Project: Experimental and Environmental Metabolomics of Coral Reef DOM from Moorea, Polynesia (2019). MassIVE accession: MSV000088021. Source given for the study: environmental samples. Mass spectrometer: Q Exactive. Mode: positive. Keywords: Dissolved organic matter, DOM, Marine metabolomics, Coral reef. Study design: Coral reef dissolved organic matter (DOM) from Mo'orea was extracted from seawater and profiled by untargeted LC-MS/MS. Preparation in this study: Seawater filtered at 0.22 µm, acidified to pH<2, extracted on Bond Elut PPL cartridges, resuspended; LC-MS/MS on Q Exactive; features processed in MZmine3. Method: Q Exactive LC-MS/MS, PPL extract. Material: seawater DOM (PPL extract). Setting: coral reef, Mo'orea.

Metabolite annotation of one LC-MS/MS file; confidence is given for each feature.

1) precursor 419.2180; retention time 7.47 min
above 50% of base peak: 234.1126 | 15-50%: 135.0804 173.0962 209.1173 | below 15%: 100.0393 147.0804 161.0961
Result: Composition C22H31N2O6+; not identified further. Class: Benzene and substituted derivatives. Estimated probability 1.00.
Fragment ions: 135.0804 C9H11O+; 161.0961 C11H13O+; 173.0962 C12H13O+; 209.1173 C12H17O3+; 234.1126 C13H16NO3+

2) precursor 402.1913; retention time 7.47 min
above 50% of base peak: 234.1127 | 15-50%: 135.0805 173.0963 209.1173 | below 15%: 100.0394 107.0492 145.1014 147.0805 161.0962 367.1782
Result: Composition C22H28NO6+; not identified further. Class: Benzene and substituted derivatives. Estimated probability 0.98.
Fragment ions: 100.0394 C4H6NO2+; 135.0805 C9H11O+; 147.0805 C10H11O+; 161.0962 C11H13O+; 173.0963 C12H13O+; 209.1173 C12H17O3+; 234.1127 C13H16NO3+

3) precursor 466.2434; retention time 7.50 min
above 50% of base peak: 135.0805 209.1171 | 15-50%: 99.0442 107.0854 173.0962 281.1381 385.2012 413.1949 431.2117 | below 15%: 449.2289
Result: Likely formula C24H32O8 ([M+NH4]+, ion C24H36NO8+). Estimated probability 0.97.
Fragment ions: 99.0442 C5H7O2+; 107.0854 C8H11+; 135.0805 C9H11O+; 173.0962 C12H13O+; 209.1171 C12H17O3+; 281.1381 C15H21O5+; 385.2012 C23H29O5+ (loss of CH7NO3); 413.1949 C24H29O6+ (loss of 2 H2O + NH3)

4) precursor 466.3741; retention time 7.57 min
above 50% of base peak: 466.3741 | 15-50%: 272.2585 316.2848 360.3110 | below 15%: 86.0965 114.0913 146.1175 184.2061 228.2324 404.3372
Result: Tentative composition C24H52NO7+. Estimated probability 0.51.
Fragment ions: 86.0965 C5H12N+; 114.0913 C6H12NO+; 146.1175 C7H16NO2+; 184.2061 C12H26N+; 228.2324 C14H30NO+; 272.2585 C16H34NO2+; 316.2848 C18H38NO3+; 360.3110 C20H42NO4+; 404.3372 C22H46NO5+ (loss of C2H6O2); 466.3741 precursor

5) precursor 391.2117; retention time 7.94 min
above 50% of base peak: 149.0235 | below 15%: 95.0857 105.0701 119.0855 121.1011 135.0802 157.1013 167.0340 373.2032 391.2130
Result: Composition C22H31O6+; not identified further. Estimated probability 0.99.
Fragment ions: 95.0857 C7H11+; 105.0701 C8H9+; 119.0855 C9H11+; 121.1011 C9H13+; 135.0802 C9H11O+; 149.0235 C8H5O3+; 157.1013 C12H13+; 167.0340 C8H7O4+; 391.2130 precursor
